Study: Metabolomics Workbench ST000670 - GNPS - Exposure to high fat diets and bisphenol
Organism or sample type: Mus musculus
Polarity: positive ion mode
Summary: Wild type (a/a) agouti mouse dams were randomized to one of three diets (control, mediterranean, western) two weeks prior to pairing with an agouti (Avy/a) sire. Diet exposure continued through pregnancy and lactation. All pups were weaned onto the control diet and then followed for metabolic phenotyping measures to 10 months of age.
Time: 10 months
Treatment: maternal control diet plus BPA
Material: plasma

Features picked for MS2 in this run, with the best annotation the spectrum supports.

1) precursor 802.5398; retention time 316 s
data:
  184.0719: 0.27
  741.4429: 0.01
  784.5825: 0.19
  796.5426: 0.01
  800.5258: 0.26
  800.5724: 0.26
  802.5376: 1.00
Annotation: Level 3: PC 38:8 | C46H76NO8P | [M+H]+. Sum composition; the individual chains are not resolved.
Peaks: m/z 802.5376 precursor | m/z 184.0719 C5H15NO4P+

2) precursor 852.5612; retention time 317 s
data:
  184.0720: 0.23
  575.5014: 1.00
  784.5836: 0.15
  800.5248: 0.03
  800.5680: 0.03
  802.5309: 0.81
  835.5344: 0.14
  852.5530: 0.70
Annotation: The ion is C43H83NO13P+. Confidence 0.97.
Peaks: m/z 852.5530 precursor | m/z 835.5344 C43H80O13P+ | m/z 575.5014 C37H67O4+ | m/z 184.0720 C5H15NO4P+

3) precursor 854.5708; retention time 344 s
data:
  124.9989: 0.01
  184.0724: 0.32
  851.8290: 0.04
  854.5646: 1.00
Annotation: [M+H]+ of PC 42:10, C50H80NO8P (rule-based lipid annotation).
Peaks: m/z 854.5646 precursor | m/z 184.0724 C5H15NO4P+ | m/z 124.9989 C2H6O4P+

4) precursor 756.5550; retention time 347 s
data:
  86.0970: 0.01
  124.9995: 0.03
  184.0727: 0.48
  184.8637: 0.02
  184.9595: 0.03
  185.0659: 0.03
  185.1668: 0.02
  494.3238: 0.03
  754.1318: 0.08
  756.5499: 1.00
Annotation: phosphatidylcholine; PC 34:3; C42H78NO8P; [M+H]+. Sum composition; the individual chains are not resolved.
Peaks: m/z 756.5499 precursor | m/z 494.3238 C24H49NO7P+ | m/z 184.0727 C5H15NO4P+ | m/z 124.9995 C2H6O4P+

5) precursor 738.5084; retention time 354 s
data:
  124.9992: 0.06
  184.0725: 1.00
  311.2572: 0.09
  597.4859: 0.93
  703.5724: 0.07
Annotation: The ion is C41H73NO8P+. Confidence 0.99.
Peaks: m/z 597.4859 C39H65O4+ | m/z 311.2572 C19H35O3+ | m/z 184.0725 C5H15NO4P+ | m/z 124.9992 C2H6O4P+

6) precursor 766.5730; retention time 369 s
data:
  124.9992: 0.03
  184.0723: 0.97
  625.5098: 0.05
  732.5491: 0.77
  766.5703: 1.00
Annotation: ether phosphatidylcholine; PC O-36:5; C44H80NO7P; [M+H]+.
Peaks: m/z 766.5703 precursor | m/z 184.0723 C5H15NO4P+

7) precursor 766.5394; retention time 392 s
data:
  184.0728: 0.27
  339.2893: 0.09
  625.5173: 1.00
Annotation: The ion is C43H77NO8P+. Likely class: Glycerophospholipids. Confidence 1.00.
Peaks: m/z 625.5173 C41H69O4+ | m/z 339.2893 C21H39O3+ | m/z 184.0728 C5H15NO4P+

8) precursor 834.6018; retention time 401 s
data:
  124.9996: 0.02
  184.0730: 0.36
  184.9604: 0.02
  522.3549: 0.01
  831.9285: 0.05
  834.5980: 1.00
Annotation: PC 40:6, C48H84NO8P, [M+H]+; phosphatidylcholine by its class-specific fragments.
Peaks: m/z 834.5980 precursor | m/z 184.0730 C5H15NO4P+ | m/z 124.9996 C2H6O4P+

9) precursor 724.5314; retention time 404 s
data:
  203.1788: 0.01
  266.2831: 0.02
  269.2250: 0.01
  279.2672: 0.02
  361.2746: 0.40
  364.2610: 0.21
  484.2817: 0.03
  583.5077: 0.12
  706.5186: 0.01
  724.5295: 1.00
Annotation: The ion is C41H75NO7P+. Confidence 1.00.
Peaks: m/z 724.5295 precursor | m/z 583.5077 C39H67O3+ | m/z 484.2817 C25H43NO6P+ | m/z 361.2746 C23H37O3+ | m/z 279.2672 C19H35O+

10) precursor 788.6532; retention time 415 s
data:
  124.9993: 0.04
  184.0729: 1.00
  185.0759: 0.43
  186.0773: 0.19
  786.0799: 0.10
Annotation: Lipid: PC O-37:1 (C45H90NO7P, [M+H]+). Sum composition; the individual chains are not resolved.
Peaks: m/z 184.0729 C5H15NO4P+ | m/z 124.9993 C2H6O4P+

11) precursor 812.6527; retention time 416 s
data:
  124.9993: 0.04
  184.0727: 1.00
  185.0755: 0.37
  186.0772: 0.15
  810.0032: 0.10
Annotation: Level 4: C47H91NO7P+.
Peaks: m/z 184.0727 C5H15NO4P+

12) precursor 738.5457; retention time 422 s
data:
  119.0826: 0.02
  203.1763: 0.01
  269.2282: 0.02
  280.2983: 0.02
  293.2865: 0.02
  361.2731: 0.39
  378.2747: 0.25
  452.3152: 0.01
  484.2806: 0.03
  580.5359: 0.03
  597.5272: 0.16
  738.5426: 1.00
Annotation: Likely formula C42H76NO7P ([M+H]+, ion C42H77NO7P+). Confidence 0.98.
Peaks: m/z 738.5426 precursor | m/z 597.5272 C40H69O3+ | m/z 484.2806 C25H43NO6P+ | m/z 361.2731 C23H37O3+ | m/z 280.2983 C19H38N+

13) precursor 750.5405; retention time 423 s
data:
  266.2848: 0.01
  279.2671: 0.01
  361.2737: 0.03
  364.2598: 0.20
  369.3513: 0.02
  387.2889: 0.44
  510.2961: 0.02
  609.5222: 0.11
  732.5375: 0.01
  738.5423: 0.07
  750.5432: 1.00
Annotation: Likely formula C43H76NO7P ([M+H]+, ion C43H77NO7P+). Confidence 0.97.
Peaks: m/z 750.5432 precursor | m/z 609.5222 C41H69O3+ | m/z 510.2961 C27H45NO6P+ | m/z 387.2889 C25H39O3+ | m/z 369.3513 C27H45+ | m/z 361.2737 C23H37O3+

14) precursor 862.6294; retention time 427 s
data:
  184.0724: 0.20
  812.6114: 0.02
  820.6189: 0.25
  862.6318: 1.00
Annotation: Lipid: PC 42:6 (C50H88NO8P, [M+H]+).
Peaks: m/z 862.6318 precursor | m/z 820.6189 C48H87NO7P+ | m/z 812.6114 C46H87NO8P+ | m/z 184.0724 C5H15NO4P+

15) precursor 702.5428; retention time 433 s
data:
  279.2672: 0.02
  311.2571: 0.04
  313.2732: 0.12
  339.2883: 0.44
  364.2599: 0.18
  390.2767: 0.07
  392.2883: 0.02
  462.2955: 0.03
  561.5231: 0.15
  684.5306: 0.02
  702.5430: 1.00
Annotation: Likely formula C39H76NO7P ([M+H]+, ion C39H77NO7P+). Confidence 1.00.
Peaks: m/z 702.5430 precursor | m/z 684.5306 C39H75NO6P+ | m/z 561.5231 C37H69O3+ | m/z 462.2955 C23H45NO6P+ | m/z 390.2767 C20H41NO4P+ | m/z 339.2883 C21H39O3+ | m/z 313.2732 C19H37O3+ | m/z 311.2571 C19H35O3+

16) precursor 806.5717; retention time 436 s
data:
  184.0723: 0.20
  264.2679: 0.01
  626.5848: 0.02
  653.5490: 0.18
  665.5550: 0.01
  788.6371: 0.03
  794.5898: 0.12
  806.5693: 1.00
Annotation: Best ion formula, uncertain: C46H81NO8P+. Confidence 0.79.
Peaks: m/z 806.5693 precursor | m/z 665.5550 C44H73O4+ | m/z 626.5848 C42H76NO2+ | m/z 184.0723 C5H15NO4P+

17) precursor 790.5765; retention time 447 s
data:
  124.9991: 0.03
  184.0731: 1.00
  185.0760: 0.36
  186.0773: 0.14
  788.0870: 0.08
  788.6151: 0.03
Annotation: [M+H]+ of PC O-38:7, C46H80NO7P (rule-based lipid annotation).
Peaks: m/z 184.0731 C5H15NO4P+

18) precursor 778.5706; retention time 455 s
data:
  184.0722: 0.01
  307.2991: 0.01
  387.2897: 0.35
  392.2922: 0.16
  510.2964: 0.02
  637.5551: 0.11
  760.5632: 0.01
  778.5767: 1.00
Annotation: The ion is C45H81NO7P+. Confidence 1.00.
Peaks: m/z 778.5767 precursor | m/z 637.5551 C43H73O3+ | m/z 510.2964 C27H45NO6P+ | m/z 387.2897 C25H39O3+
